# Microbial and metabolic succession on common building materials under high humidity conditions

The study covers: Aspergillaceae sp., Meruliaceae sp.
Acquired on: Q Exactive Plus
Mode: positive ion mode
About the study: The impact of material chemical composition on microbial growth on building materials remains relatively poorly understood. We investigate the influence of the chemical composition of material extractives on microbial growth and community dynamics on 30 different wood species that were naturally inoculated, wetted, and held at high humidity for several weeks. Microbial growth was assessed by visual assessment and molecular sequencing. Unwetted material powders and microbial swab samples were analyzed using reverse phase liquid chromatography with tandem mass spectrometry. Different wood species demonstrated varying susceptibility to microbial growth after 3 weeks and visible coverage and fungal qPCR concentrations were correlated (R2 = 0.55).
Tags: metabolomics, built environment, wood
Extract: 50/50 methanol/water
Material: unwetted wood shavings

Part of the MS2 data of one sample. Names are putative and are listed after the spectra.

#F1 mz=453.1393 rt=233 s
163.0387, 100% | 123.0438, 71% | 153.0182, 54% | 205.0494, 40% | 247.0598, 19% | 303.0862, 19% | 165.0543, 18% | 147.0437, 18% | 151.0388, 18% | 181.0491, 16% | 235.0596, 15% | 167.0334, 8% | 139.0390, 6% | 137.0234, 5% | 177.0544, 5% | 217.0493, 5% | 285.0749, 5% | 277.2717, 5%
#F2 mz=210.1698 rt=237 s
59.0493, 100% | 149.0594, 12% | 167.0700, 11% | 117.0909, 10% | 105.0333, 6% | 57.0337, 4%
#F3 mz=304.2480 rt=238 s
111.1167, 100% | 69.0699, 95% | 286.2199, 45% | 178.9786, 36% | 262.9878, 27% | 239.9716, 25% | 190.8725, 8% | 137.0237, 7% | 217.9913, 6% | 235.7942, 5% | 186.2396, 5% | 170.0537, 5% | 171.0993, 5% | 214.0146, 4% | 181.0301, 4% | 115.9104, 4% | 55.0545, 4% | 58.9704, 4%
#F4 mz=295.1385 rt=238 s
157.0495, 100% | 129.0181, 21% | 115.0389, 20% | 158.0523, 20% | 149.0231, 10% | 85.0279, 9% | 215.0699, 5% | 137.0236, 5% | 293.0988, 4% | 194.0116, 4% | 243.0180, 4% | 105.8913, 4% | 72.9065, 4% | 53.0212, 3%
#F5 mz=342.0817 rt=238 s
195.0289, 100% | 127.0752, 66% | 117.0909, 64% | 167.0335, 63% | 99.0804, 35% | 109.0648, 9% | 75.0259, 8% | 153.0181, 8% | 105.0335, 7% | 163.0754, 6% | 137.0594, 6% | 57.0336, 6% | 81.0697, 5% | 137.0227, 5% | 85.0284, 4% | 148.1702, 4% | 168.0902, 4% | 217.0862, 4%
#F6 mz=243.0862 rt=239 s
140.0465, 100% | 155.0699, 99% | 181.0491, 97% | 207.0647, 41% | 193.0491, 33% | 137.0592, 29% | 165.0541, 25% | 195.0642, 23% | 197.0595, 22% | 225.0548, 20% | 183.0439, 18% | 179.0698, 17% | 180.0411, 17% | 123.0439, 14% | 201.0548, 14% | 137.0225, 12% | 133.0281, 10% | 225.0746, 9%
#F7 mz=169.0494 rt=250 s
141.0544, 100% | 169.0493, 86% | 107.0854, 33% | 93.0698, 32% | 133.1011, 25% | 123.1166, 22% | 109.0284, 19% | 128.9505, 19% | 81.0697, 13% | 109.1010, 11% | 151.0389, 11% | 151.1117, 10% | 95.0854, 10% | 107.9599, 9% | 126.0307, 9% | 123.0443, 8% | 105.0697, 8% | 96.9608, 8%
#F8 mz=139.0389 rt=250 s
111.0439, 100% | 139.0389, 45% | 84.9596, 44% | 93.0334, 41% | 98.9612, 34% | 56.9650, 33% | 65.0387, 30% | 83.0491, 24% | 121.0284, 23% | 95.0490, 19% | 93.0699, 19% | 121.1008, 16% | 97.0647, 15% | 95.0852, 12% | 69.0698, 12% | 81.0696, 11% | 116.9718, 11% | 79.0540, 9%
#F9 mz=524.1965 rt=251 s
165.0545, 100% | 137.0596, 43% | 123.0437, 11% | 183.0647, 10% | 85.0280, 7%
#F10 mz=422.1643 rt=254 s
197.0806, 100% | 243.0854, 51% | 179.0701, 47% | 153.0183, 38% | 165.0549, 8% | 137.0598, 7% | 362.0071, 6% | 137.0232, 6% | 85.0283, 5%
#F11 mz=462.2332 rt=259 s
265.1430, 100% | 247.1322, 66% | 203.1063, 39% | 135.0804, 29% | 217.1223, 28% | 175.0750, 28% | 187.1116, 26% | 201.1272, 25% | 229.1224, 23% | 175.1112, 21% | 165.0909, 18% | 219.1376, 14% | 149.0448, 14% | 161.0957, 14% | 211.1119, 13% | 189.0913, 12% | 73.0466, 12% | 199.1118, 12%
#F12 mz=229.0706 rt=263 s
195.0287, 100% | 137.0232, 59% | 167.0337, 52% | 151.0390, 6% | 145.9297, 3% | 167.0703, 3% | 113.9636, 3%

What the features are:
F1 (453.1393): Fragment formulas: 303.0862 C16H15O6+, 247.0598 C13H11O5+, 205.0494 C11H9O4+, 163.0387 C9H7O3+, 153.0182 C7H5O4+, 123.0438 C7H7O2+. Ion C21H25O11+, likely [M+H]+ of C21H24O11; structure open.
F2 (210.1698): Ion C9H24NO4+, likely [M+NH4]+ of C9H20O4; structure open. Likely class: Organooxygen compounds.
Chance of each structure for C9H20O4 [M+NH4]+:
- 2-[2-(2-hydroxypropoxy)propoxy]propan-1-ol, CC(O)COC(C)COC(C)CO (0.08)
- 3-[3-(3-hydroxypropoxy)propoxy]propan-1-ol, OCCCOCCCOCCCO (0.08)
- not listed (0.84)
F3 (304.2480): Main product ions: 111.1167 C8H15+, 69.0699 C5H9+. Ion C16H34NO4+, likely [M+NH4]+ of C16H30O4; structure open.
Chance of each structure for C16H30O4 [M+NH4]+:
- 2,2,4-Trimethyl-1,3-pentadienol diisobutyrate, CC(C)C(=O)OCC(C)(C)C(OC(=O)C(C)C)C(C)C (0.32)
- (3-butanoyloxy-2,2,4-trimethylpentyl) butanoate, CCCC(=O)OCC(C)(C)C(OC(=O)CCC)C(C)C (0.05)
- 2,4,4-trimethylpentane-1,3-diyl bis(2-methylpropanoate), CC(C)C(=O)OCC(C)C(OC(=O)C(C)C)C(C)(C)C (0.04)
- not listed (0.59)
F4 (295.1385): Ion C12H23O8+, likely [M+H]+ of C12H22O8; structure open.
F5 (342.0817): Best ion formula, uncertain: C14H16NO9+.
F6 (243.0862): Ion C11H15O6+, likely [M+H]+ of C11H14O6; structure open. Likely class: Organooxygen compounds.
Chance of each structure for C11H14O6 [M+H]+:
- 2,3-dihydroxy-1-(4-hydroxy-3,5-dimethoxyphenyl)propan-1-one, COc1cc(C(=O)C(O)CO)cc(OC)c1O (0.48)
- methyl 2-hydroxy-2-(4-hydroxy-3,5-dimethoxyphenyl)acetate, COC(=O)C(O)c1cc(OC)c(O)c(OC)c1 (0.04)
- not listed (0.48)
F7 (169.0494): Ion C8H9O4+, likely [M+H]+ of C8H8O4; structure open.
Chance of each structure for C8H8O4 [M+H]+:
- 2,6-Dimethoxyquinone, COC1=CC(=O)C=C(OC)C1=O (0.16)
- 2,5-Dimethoxy-1,4-benzoquinone, COC1=CC(=O)C(OC)=CC1=O (0.10)
- 4,5-dimethoxycyclohexa-3,5-diene-1,2-dione, COC1=CC(=O)C(=O)C=C1OC (0.04)
- 3,5-dimethoxycyclohexa-3,5-diene-1,2-dione, COC1=CC(=O)C(=O)C(OC)=C1 (0.04)
- not listed (0.66)
F8 (139.0389): Ion formula C7H7O3+; adduct and structure open.
F9 (524.1965): Ion C21H34NO14+, likely [M+NH4]+ of C21H30O14; structure open.
Chance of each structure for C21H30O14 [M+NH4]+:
- Perseitol Heptaacetate, CC(=O)OCC(OC(C)=O)C(OC(C)=O)C(OC(C)=O)C(OC(C)=O)C(COC(C)=O)OC(C)=O (0.14)
- not listed (0.86)
F10 (422.1643): Fragments: 243.0854 C11H15O6+, 197.0806 C10H13O4+. Ion C17H28NO11+, likely [M+NH4]+ of C17H24O11; structure open.
F11 (462.2332): Ion C21H36NO10+, likely [M+NH4]+ of C21H32O10; structure open.
Chance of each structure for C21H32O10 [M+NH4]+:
- dihydrophaseic acid 4-O-glucoside, CC(C=CC1(O)C2(C)COC1(C)CC(OC1OC(CO)C(O)C(O)C1O)C2)=CC(=O)O (0.27)
- CC1C2(OC3OC(CO)C(O)C(O)C3O)CC34CC(=O)OC3(CC(O)C4C)C1(C)CO2 (0.05)
- not listed (0.68)
F12 (229.0706): Best formula C10H12O6 as [M+H]+; not identified further.
